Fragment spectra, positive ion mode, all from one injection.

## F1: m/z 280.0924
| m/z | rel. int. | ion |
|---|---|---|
| 60.0561 | 100 |  |
| 280.0923 | 45 | precursor |
| 149.0235 | 33 | C8H5O3+ |
| 220.0605 | 31 | C11H10NO4+ (loss of CH4N2O) |
| 262.0818 | 29 | C12H12N3O4+ (loss of H2O) |
| 72.0810 | 18 | C4H10N+ |
| 84.0808 | 17 | C5H10N+ |
| 119.0490 | 15 | C8H7O+ |
| 202.0505 | 12 | C11H8NO3+ (loss of CH6N2O2) |
| 175.0387 | 10 | C10H7O3+ |
Likely formula C12H13N3O5 ([M+H]+, ion C12H14N3O5+). Confidence 0.92. It comes off at 0.6 min.

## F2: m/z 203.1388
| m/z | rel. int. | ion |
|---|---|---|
| 86.0965 | 100 | C5H12N+ |
| 130.0498 | 10 | C5H8NO3+ (loss of C4H11N) |
| 144.0654 | 4 |  |
| 84.0445 | 4 |  |
| 203.1393 | 3 | precursor |
| 148.0603 | 3 |  |
| 87.0998 | 3 |  |
| 81.0336 | 2 |  |
| 102.0549 | 2 |  |
Composition C9H19N2O3+; not identified further. Class: Carboxylic acids and derivatives. Confidence 1.00. It comes off at 0.4 min.

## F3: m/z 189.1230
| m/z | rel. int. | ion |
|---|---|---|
| 118.0862 | 100 | C5H12NO2+ (loss of C3H5NO) |
| 130.0499 | 80 | C5H8NO3+ (loss of C3H9N) |
| 72.0810 | 64 | C4H10N+ |
| 84.0445 | 49 | C4H6NO+ |
| 86.0965 | 35 | C5H12N+ |
| 170.0812 | 32 |  |
| 143.1176 | 32 | C7H15N2O+ (loss of CH2O2) |
| 142.1228 | 18 |  |
| 102.0550 | 16 | C4H8NO2+ (loss of C4H9NO) |
| 84.0808 | 13 | C5H10N+ |
Likely formula C8H16N2O3 ([M+H]+, ion C8H17N2O3+). Class: Carboxylic acids and derivatives. Confidence 0.95. It comes off at 0.4 min.
Possible structures for C8H16N2O3 [M+H]+ (probability): Ala-Val, CC(N)C(=O)NC(C(=O)O)C(C)C (0.14) | 2-(3-aminopropanoylamino)-3-methylbutanoic acid, CC(C)C(NC(=O)CCN)C(=O)O (0.04) | other (0.82)

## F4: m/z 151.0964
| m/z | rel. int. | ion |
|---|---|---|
| 89.0597 | 100 | C4H9O2+ (loss of C2H6O2) |
| 121.0647 | 56 |  |
| 151.0955 | 14 | precursor |
| 128.0192 | 8 |  |
| 107.0703 | 4 | C4H11O3+ (loss of C2H4O) |
| 100.0242 | 4 |  |
| 107.0853 | 3 |  |
| 90.0631 | 3 |  |
| 105.0699 | 3 |  |
| 93.0698 | 3 |  |
Likely formula C6H14O4 ([M+H]+, ion C6H15O4+). Confidence 0.95. It comes off at 0.4 min.
Possible structures for C6H14O4 [M+H]+ (probability): Triethylene glycol, OCCOCCOCCO (0.52) | other (0.48)

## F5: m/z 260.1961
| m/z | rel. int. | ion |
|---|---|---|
| 84.0808 | 100 | C5H10N+ |
| 86.0964 | 31 | C5H12N+ |
| 260.1964 | 25 | precursor |
| 129.1020 | 24 | C6H13N2O+ |
| 143.1181 | 22 | C7H15N2O+ |
| 72.0810 | 21 | C4H10N+ |
| 243.1706 | 13 | C12H23N2O3+ (loss of NH3) |
| 130.0863 | 12 | C6H12NO2+ |
| 147.1125 | 12 | C6H15N2O2+ |
| 60.0560 | 9 |  |
Likely formula C12H25N3O3 ([M+H]+, ion C12H26N3O3+). Class: Carboxylic acids and derivatives. Confidence 0.92. It comes off at 0.4 min.

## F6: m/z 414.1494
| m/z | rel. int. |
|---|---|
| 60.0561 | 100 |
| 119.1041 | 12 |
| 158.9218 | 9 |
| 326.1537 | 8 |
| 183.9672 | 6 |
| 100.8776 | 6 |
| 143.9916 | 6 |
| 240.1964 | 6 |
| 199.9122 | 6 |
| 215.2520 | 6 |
Unknown. It comes off at 0.3 min.

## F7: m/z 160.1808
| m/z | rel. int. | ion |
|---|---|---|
| 72.0811 | 100 | C4H10N+ (loss of C4H12N2) |
| 126.1277 | 17 |  |
| 160.1809 | 16 | precursor |
| 89.1073 | 6 | C4H13N2+ (loss of C4H9N) |
| 143.1542 | 3 |  |
| 73.0844 | 2 |  |
Composition C8H22N3+; not identified further. Class: Organonitrogen compounds. Confidence 1.00. It comes off at 0.2 min.

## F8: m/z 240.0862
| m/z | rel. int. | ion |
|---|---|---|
| 140.0341 | 100 | C6H6NO3+ |
| 240.0864 | 40 | precursor |
| 101.0597 | 20 | C5H9O2+ |
| 194.0811 | 18 | C10H12NO3+ (loss of CH2O2) |
| 95.0603 | 11 |  |
| 150.0550 | 9 | C8H8NO2+ (loss of C3H6O3) |
| 55.0547 | 8 | C4H7+ |
| 89.0598 | 6 | C4H9O2+ |
| 111.0439 | 4 | C6H7O2+ |
| 83.0493 | 4 | C5H7O+ |
Likely formula C11H13NO5 ([M+H]+, ion C11H14NO5+). Class: Pyridines and derivatives. Confidence 0.95. It comes off at 0.4 min.

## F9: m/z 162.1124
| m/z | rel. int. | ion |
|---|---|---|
| 60.0560 | 100 |  |
| 162.1125 | 90 | precursor |
| 66.0641 | 16 |  |
| 58.0656 | 10 | C3H8N+ |
| 60.0812 | 9 | C3H10N+ |
| 102.0630 | 8 |  |
| 59.0734 | 7 |  |
| 101.0598 | 4 | C5H9O2+ (loss of C2H7NO) |
| 61.0845 | 3 |  |
Composition C7H16NO3+; not identified further. Confidence 0.94. It comes off at 0.3 min.

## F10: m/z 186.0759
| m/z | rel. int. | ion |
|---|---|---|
| 140.0706 | 100 | C7H10NO2+ (loss of CH2O2) |
| 158.0812 | 50 | C7H12NO3+ (loss of CO) |
| 186.0761 | 35 | precursor |
| 128.0706 | 29 | C6H10NO2+ (loss of C2H2O2) |
| 112.0756 | 23 | C6H10NO+ (loss of C2H2O3) |
| 60.0561 | 15 |  |
| 130.0862 | 9 | C6H12NO2+ (loss of C2O2) |
| 84.9599 | 7 |  |
| 114.0550 | 7 | C5H8NO2+ (loss of C3H4O2) |
| 100.0758 | 7 | C5H10NO+ (loss of C3H2O3) |
Composition C8H12NO4+; not identified further. Confidence 1.00. It comes off at 0.4 min.

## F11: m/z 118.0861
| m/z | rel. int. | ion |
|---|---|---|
| 118.0862 | 100 | precursor |
| 60.0560 | 24 |  |
| 72.0810 | 13 | C4H10N+ (loss of CH2O2) |
| 59.0734 | 7 |  |
| 58.0655 | 6 | C3H8N+ (loss of C2H4O2) |
| 101.0597 | 5 | C5H9O2+ (loss of NH3) |
| 55.0547 | 2 | C4H7+ (loss of CH5NO2) |
| 100.0756 | 1 | C5H10NO+ (loss of H2O) |
| 56.0499 | 1 | C3H6N+ (loss of C2H6O2) |
| 83.0493 | 1 |  |
Composition C5H12NO2+; not identified further. Class: Carboxylic acids and derivatives. Confidence 1.00. It comes off at 0.3 min.

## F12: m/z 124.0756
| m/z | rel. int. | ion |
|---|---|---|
| 124.0757 | 100 | precursor |
| 96.0444 | 9 | C5H6NO+ (loss of C2H4) |
| 80.0496 | 2 | C5H6N+ (loss of C2H4O) |
| 95.0491 | 1 | C6H7O+ (loss of CH3N) |
| 104.9926 | 1 |  |
| 79.0544 | 1 | C6H7+ (loss of CH3NO) |
Likely formula C7H9NO ([M+H]+, ion C7H10NO+). Confidence 0.92. It comes off at 0.3 min.

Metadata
Organism: Homo sapiens
MS platform: Q Exactive
This injection: method: C18 RP UHPLC positive, Q Exactive; material: stool; treatment: stored in buffer
Project: Neurogerm Core buffer-stored samples.
